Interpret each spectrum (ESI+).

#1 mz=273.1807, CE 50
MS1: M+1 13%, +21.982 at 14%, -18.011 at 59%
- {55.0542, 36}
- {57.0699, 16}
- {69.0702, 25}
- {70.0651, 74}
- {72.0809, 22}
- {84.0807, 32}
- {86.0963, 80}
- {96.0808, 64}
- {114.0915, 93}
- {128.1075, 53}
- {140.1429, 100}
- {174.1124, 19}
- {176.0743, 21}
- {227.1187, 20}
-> Ion C13H25N2O4+, likely [M+H]+ of C13H24N2O4; structure open. Likely class: Carboxylic acids and derivatives. Confidence 0.90. It comes off at 1.7 min.
Peaks: 174.1124 C8H16NO3+ (loss of C5H9NO) | 140.1429 C9H18N+ (loss of C4H7NO4) | 128.1075 C7H14NO+ (loss of C6H11NO3) | 114.0915 C6H12NO+ (loss of C7H13NO3) | 96.0808 C6H10N+ (loss of C7H15NO4) | 86.0963 C5H12N+ (loss of C8H13NO4) | 84.0807 C5H10N+ (loss of C8H15NO4) | 72.0809 C4H10N+ | 70.0651 C4H8N+ | 69.0702 C5H9+ | 57.0699 C4H9+ | 55.0542 C4H7+

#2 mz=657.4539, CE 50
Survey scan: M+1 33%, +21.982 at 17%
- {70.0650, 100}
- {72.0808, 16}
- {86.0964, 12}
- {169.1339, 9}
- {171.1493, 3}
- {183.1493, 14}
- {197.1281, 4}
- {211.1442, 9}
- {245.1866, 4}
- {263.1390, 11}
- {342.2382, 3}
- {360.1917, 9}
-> Formula C32H60N6O8 ([M+H]+), rings plus double bonds: 6. No structure assigned. It comes off at 1.0 min.
Peaks: 360.1917 C19H26N3O4+ | 263.1390 C14H19N2O3+ | 211.1442 C11H19N2O2+ | 197.1281 C10H17N2O2+ | 183.1493 C10H19N2O+ | 169.1339 C9H17N2O+ | 86.0964 C5H12N+ | 72.0808 C4H10N+ | 70.0650 C4H8N+

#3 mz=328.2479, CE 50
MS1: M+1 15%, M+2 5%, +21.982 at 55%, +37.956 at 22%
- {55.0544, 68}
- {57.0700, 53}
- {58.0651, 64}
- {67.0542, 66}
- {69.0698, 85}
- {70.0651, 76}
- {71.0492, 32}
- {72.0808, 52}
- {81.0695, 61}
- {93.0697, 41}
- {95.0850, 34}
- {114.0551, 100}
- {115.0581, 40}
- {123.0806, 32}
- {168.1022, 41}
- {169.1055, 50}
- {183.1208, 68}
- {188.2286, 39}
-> The ion is C18H34NO4+. Confidence 1.00. It comes off at 0.8 min.
Peaks: 168.1022 C9H14NO2+ (loss of C9H20O2) | 123.0806 C8H11O+ | 114.0551 C5H8NO2+ | 95.0850 C7H11+ | 93.0697 C7H9+ | 81.0695 C6H9+ | 72.0808 C4H10N+ | 71.0492 C4H7O+ | 70.0651 C4H8N+ | 69.0698 C5H9+ | 67.0542 C5H7+ | 58.0651 C3H8N+ | 57.0700 C4H9+ | 55.0544 C4H7+
Candidates for C18H33NO4 [M+H]+, with the chance of each: 10-nitrooleic acid, CCCCCCCCC(=CCCCCCCCC(=O)O)[N+](=O)[O-] (28%) | 9-nitrooctadecenoic acid, CCCCCCCCC=C(CCCCCCCC(=O)O)[N+](=O)[O-] (7%) | something else (65%)

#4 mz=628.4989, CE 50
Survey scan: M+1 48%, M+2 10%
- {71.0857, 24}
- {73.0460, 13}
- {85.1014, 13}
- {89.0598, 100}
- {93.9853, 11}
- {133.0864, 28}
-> Ion C32H70NO10+, likely [M+NH4]+ of C32H66O10; structure open. Likely class: Organooxygen compounds. Confidence 0.91. It comes off at 0.8 min.
Peaks: 133.0864 C6H13O3+ | 89.0598 C4H9O2+ | 85.1014 C6H13+ | 71.0857 C5H11+
Candidates for C32H66O10 [M+NH4]+, with the chance of each: CCCCCCCCCCCCCCOCCOCCOCCOCCOCCOCCOCCOCCOCCO (50%) | something else (50%)

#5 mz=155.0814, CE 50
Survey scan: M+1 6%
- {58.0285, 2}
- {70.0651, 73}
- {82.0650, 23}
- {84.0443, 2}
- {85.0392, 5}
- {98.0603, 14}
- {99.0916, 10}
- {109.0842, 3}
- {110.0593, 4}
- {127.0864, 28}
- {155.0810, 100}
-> [M+H]+ of C7H10N2O2: Cyclo-prolylglycine, O=C1NCC(=O)N2CCCC12, or an isomer much like it. Likely class: Carboxylic acids and derivatives. Confidence 0.92. It comes off at 1.8 min.
Peaks: 155.0810 precursor | 127.0864 C6H11N2O+ (loss of CO) | 110.0593 C6H8NO+ (loss of CH3NO) | 99.0916 C5H11N2+ (loss of C2O2) | 98.0603 C5H8NO+ (loss of C2H3NO) | 85.0392 C3H5N2O+ (loss of C4H6O) | 82.0650 C5H8N+ (loss of C2H3NO2) | 70.0651 C4H8N+ (loss of C3H3NO2)
Candidates for C7H10N2O2 [M+H]+, with the chance of each: Cyclo-prolylglycine, O=C1NCC(=O)N2CCCC12 (92%) | something else (8%)

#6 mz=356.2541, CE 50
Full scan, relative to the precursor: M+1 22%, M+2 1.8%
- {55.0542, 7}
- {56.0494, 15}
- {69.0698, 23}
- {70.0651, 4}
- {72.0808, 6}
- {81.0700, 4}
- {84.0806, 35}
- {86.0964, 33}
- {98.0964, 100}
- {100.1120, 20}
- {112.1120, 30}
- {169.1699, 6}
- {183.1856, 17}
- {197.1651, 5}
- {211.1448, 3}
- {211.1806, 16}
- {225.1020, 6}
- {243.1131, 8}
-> Ion C18H34N3O4+, likely [M+H]+ of C18H33N3O4; structure open. Likely class: Carboxylic acids and derivatives. Confidence 0.87. It comes off at 1.5 min.
Peaks: 211.1806 C12H23N2O+ (loss of C6H11NO3) | 197.1651 C11H21N2O+ (loss of C7H13NO3) | 183.1856 C11H23N2+ (loss of C7H11NO4) | 169.1699 C10H21N2+ (loss of C8H13NO4) | 112.1120 C7H14N+ | 100.1120 C6H14N+ | 98.0964 C6H12N+ | 86.0964 C5H12N+ | 84.0806 C5H10N+ | 72.0808 C4H10N+ | 69.0698 C5H9+ | 56.0494 C3H6N+ | 55.0542 C4H7+

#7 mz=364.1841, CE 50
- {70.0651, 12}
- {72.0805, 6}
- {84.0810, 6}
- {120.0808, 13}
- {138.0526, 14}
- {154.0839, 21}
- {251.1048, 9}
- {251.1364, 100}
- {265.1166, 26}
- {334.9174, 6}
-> Ion C16H27N3NaO5+, likely [M+Na]+ of C16H27N3O5; structure open. Confidence 0.91. It comes off at 1.0 min.
Peaks: 265.1166 C11H18N2NaO4+ (loss of C5H9NO) | 251.1364 C11H20N2NaO3+ (loss of C5H7NO2) | 154.0839 C6H13NNaO2+ | 138.0526 C5H9NNaO2+ | 120.0808 C8H10N+ | 84.0810 C5H10N+ | 72.0805 C4H10N+ | 70.0651 C4H8N+

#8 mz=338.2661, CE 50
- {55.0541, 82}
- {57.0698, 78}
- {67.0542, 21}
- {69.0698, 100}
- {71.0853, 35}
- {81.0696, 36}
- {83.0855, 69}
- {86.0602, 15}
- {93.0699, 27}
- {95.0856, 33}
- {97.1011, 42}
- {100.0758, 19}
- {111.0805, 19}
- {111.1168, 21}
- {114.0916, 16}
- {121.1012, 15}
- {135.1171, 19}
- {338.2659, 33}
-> The ion is C18H37NNaO3+. Another ion of the same compound would help confirm this. Confidence 0.98. It comes off at 0.8 min.
Peaks: 338.2659 precursor | 135.1171 C10H15+ | 121.1012 C9H13+ | 114.0916 C6H12NO+ | 111.1168 C8H15+ | 111.0805 C7H11O+ | 100.0758 C5H10NO+ | 97.1011 C7H13+ | 95.0856 C7H11+ | 93.0699 C7H9+ | 86.0602 C4H8NO+ | 83.0855 C6H11+ | 81.0696 C6H9+ | 71.0853 C5H11+ | 69.0698 C5H9+ | 67.0542 C5H7+ | 57.0698 C4H9+ | 55.0541 C4H7+

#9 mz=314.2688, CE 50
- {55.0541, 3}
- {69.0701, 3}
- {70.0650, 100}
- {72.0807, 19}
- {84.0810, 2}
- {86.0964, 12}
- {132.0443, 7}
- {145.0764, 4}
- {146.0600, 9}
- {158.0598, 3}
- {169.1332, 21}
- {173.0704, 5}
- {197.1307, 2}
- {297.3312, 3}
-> The ion is C18H36NO3+. Confidence 0.97. It comes off at 0.9 min.
Peaks: 86.0964 C5H12N+ | 72.0807 C4H10N+ | 70.0650 C4H8N+

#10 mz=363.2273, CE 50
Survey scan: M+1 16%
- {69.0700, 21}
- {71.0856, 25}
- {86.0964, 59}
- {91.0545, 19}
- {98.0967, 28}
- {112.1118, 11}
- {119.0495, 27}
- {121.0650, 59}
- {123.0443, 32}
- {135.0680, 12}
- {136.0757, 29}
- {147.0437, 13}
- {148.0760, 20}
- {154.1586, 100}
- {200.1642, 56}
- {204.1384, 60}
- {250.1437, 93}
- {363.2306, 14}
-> Ion C20H31N2O4+, likely [M+H]+ of C20H30N2O4; structure open. Likely class: Carboxylic acids and derivatives. Confidence 0.84. It comes off at 1.5 min.
Peaks: 363.2306 precursor | 250.1437 C14H20NO3+ (loss of C6H11NO) | 204.1384 C13H18NO+ (loss of C7H13NO3) | 200.1642 C11H22NO2+ (loss of C9H9NO2) | 154.1586 C10H20N+ | 148.0760 C9H10NO+ | 147.0437 C9H7O2+ | 136.0757 C8H10NO+ | 135.0680 C8H9NO+• | 123.0443 C7H7O2+ | 121.0650 C8H9O+ | 119.0495 C8H7O+ | 112.1118 C7H14N+ | 98.0967 C6H12N+ | 91.0545 C7H7+ | 86.0964 C5H12N+ | 71.0856 C5H11+ | 69.0700 C5H9+
Candidates for C20H30N2O4 [M+H]+, with the chance of each: CC(C)CC1NC(CC(C)C)N(C(Cc2ccc(O)cc2)C(=O)O)C1=O (in silico) (9%) | CCC(C)C1NC(CC(C)C)N(C(Cc2ccc(O)cc2)C(=O)O)C1=O (in silico) (3%) | something else (88%)

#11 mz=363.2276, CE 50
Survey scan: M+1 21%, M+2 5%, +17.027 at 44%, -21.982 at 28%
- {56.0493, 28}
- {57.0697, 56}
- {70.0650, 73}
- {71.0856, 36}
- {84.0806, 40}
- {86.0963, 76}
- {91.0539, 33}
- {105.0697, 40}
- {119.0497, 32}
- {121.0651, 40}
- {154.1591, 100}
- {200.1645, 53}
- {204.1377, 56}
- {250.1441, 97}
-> Best ion formula, uncertain: C20H31N2O4+. Confidence 0.69. It comes off at 0.8 min.
Peaks: 250.1441 C14H20NO3+ (loss of C6H11NO) | 204.1377 C13H18NO+ (loss of C7H13NO3) | 200.1645 C11H22NO2+ (loss of C9H9NO2) | 154.1591 C10H20N+ | 121.0651 C8H9O+ | 119.0497 C8H7O+ | 105.0697 C8H9+ | 91.0539 C7H7+ | 86.0963 C5H12N+ | 84.0806 C5H10N+ | 71.0856 C5H11+ | 70.0650 C4H8N+ | 57.0697 C4H9+ | 56.0493 C3H6N+

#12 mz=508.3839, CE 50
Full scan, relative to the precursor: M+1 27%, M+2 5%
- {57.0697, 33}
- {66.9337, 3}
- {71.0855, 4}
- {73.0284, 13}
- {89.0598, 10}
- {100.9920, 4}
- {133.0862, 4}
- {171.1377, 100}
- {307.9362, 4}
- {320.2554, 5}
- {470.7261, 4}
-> Ion C26H54NO8+, likely [M+NH4]+ of C26H50O8; structure open. Confidence 0.96. It comes off at 0.7 min.
Peaks: 171.1377 C10H19O2+ | 133.0862 C6H13O3+ | 89.0598 C4H9O2+ | 73.0284 C3H5O2+ | 71.0855 C5H11+ | 57.0697 C4H9+
Candidates for C26H50O8 [M+NH4]+, with the chance of each: CCCCC(CC)C(=O)OCCOCCOCCOCCOCCOC(=O)C(CC)CCCC (46%) | CCCCCCCC(=O)OCCOCCOCCOCCOCCOC(=O)C(CC)CCCC (3%) | something else (51%)

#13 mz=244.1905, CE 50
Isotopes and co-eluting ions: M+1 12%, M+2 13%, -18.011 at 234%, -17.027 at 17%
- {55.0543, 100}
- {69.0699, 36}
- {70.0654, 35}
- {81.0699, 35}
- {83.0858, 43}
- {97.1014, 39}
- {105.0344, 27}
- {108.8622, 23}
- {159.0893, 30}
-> The ion is C13H26NO3+. Confidence 0.99. It comes off at 0.7 min.
Peaks: 105.0344 C7H5O+ (loss of C6H21NO2) | 97.1014 C7H13+ (loss of C6H13NO3) | 83.0858 C6H11+ (loss of C7H15NO3) | 81.0699 C6H9+ (loss of C7H17NO3) | 70.0654 C4H8N+ (loss of C9H18O3) | 69.0699 C5H9+ (loss of C8H17NO3) | 55.0543 C4H7+ (loss of C9H19NO3)

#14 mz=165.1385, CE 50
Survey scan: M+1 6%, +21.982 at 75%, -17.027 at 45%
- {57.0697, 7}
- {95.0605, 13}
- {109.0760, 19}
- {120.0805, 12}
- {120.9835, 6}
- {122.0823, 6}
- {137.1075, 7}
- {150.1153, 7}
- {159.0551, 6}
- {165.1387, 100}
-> The ion is C10H17N2+. Confidence 0.96. It comes off at 1.6 min.
Peaks: 165.1387 precursor | 150.1153 C9H14N2+• | 137.1075 C8H13N2+ (loss of C2H4) | 120.0805 C8H10N+ (loss of C2H7N) | 109.0760 C6H9N2+ (loss of C4H8) | 95.0605 C5H7N2+ (loss of C5H10) | 57.0697 C4H9+ (loss of C6H8N2)

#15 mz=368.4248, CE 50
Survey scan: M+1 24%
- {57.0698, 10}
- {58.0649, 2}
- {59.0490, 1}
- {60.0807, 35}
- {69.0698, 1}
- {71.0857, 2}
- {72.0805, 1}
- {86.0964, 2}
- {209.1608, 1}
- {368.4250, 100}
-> The ion is C25H54N+. Likely class: Organonitrogen compounds. Confidence 0.99. It comes off at 0.8 min.
Peaks: 368.4250 precursor | 86.0964 C5H12N+ | 71.0857 C5H11+ | 60.0807 C3H10N+ | 58.0649 C3H8N+ | 57.0698 C4H9+

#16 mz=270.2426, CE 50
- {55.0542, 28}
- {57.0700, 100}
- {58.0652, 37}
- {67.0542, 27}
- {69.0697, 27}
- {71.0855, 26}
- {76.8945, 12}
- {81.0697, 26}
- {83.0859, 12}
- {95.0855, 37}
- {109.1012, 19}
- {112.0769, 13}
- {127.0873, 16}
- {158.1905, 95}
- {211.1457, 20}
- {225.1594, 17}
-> The ion is C16H32NO2+. Confidence 0.98. It comes off at 0.8 min.
Peaks: 158.1905 C10H24N+ (loss of C6H8O2) | 109.1012 C8H13+ (loss of C8H19NO2) | 95.0855 C7H11+ (loss of C9H21NO2) | 83.0859 C6H11+ (loss of C10H21NO2) | 81.0697 C6H9+ (loss of C10H23NO2) | 71.0855 C5H11+ (loss of C11H21NO2) | 69.0697 C5H9+ | 67.0542 C5H7+ | 58.0652 C3H8N+ | 57.0700 C4H9+ | 55.0542 C4H7+

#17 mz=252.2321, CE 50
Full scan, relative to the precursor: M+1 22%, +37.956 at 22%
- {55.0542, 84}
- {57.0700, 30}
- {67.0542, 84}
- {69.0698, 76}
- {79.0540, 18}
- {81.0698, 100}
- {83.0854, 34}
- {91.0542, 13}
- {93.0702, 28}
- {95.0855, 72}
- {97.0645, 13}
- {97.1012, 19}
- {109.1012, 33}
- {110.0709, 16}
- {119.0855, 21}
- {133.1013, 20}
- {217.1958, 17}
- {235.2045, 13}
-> The ion is C16H30NO+. Confidence 1.00. It comes off at 0.8 min.
Peaks: 235.2045 C16H27O+ (loss of NH3) | 217.1958 C16H25+ (loss of H2O + NH3) | 133.1013 C10H13+ (loss of C6H17NO) | 119.0855 C9H11+ (loss of C7H19NO) | 109.1012 C8H13+ (loss of C8H17NO) | 97.1012 C7H13+ (loss of C9H17NO) | 97.0645 C6H9O+ (loss of C10H21N) | 95.0855 C7H11+ (loss of C9H19NO) | 93.0702 C7H9+ (loss of C9H21NO) | 91.0542 C7H7+ (loss of C9H23NO) | 83.0854 C6H11+ (loss of C10H19NO) | 81.0698 C6H9+ (loss of C10H21NO) | 79.0540 C6H7+ (loss of C10H23NO) | 69.0698 C5H9+ (loss of C11H21NO) | 67.0542 C5H7+ (loss of C11H23NO) | 57.0700 C4H9+ (loss of C12H21NO) | 55.0542 C4H7+ (loss of C12H23NO)

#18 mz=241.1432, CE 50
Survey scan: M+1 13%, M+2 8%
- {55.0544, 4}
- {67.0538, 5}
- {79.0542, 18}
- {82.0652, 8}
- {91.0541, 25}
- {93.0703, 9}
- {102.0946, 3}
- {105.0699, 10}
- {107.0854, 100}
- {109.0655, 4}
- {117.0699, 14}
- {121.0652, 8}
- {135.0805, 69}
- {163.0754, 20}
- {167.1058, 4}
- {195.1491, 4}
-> Ion C13H21O4+, likely [M+H]+ of C13H20O4; structure open. Confidence 0.97. It comes off at 0.7 min.
Peaks: 163.0754 C10H11O2+ (loss of C3H10O2) | 135.0805 C9H11O+ (loss of C4H10O3) | 121.0652 C8H9O+ (loss of C5H12O3) | 117.0699 C9H9+ (loss of C4H12O4) | 109.0655 C7H9O+ (loss of C6H12O3) | 107.0854 C8H11+ (loss of C5H10O4) | 105.0699 C8H9+ (loss of C5H12O4) | 93.0703 C7H9+ (loss of C6H12O4) | 91.0541 C7H7+ (loss of C6H14O4) | 79.0542 C6H7+ (loss of C7H14O4) | 67.0538 C5H7+ (loss of C8H14O4) | 55.0544 C4H7+ (loss of C9H14O4)
Candidates for C13H20O4 [M+H]+, with the chance of each: CCOC(=O)C(C)=CC1C(C(=O)OC)C1(C)C (12%) | 1-O-ethyl 9-O-methyl (2E,7E)-2-methylnona-2,7-dienedioate, CCOC(=O)C(C)=CCCCC=CC(=O)OC (6%) | CCOC(=O)C1C(C=C(C)C(=O)OC)C1(C)C (5%) | CCOC(=O)C(C)=CC=CCC(C)C(=O)OC (4%) | something else (73%)

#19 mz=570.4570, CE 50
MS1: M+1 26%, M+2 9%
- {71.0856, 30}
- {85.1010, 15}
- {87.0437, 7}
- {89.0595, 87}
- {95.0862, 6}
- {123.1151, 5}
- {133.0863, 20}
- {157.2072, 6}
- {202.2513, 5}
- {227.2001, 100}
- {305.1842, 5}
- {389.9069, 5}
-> Ion C29H64NO9+, likely [M+NH4]+ of C29H60O9; structure open. Likely class: Organooxygen compounds. Confidence 0.94. It comes off at 0.7 min.
Peaks: 227.2001 C14H27O2+ | 133.0863 C6H13O3+ | 95.0862 C7H11+ | 89.0595 C4H9O2+ | 87.0437 C4H7O2+ | 85.1010 C6H13+ | 71.0856 C5H11+
Candidates for C29H60O9 [M+NH4]+, with the chance of each: CCCCCCCCCCCCCOCCOCCOCCOCCOCCOCCOCCOCCO (30%) | CC(C)CCCCCCCCCCOCCOCCOCCOCCOCCOCCOCCOCCO (6%) | CCCCCCCCCCCOCCOCCOCCOCCOCCOCCOCCOCCOCC (in silico) (5%) | CCCCCCCCCCOCCOCCOCCOCCOCCOCCOCCOCCOC(C)C (3%) | something else (56%)

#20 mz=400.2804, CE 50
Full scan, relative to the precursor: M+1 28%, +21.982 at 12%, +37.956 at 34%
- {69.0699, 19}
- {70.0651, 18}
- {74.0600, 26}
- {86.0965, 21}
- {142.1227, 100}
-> Best formula C20H37N3O5 as [M+H]+; not identified further. It comes off at 1.5 min.
Peaks: 142.1227 C8H16NO+ | 86.0965 C5H12N+ | 74.0600 C3H8NO+ | 70.0651 C4H8N+ | 69.0699 C5H9+

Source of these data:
MS platform: Thermo Orbitrap Exploris 240
Run type: pooled QC
Sample: material: Bacterial cells
Project: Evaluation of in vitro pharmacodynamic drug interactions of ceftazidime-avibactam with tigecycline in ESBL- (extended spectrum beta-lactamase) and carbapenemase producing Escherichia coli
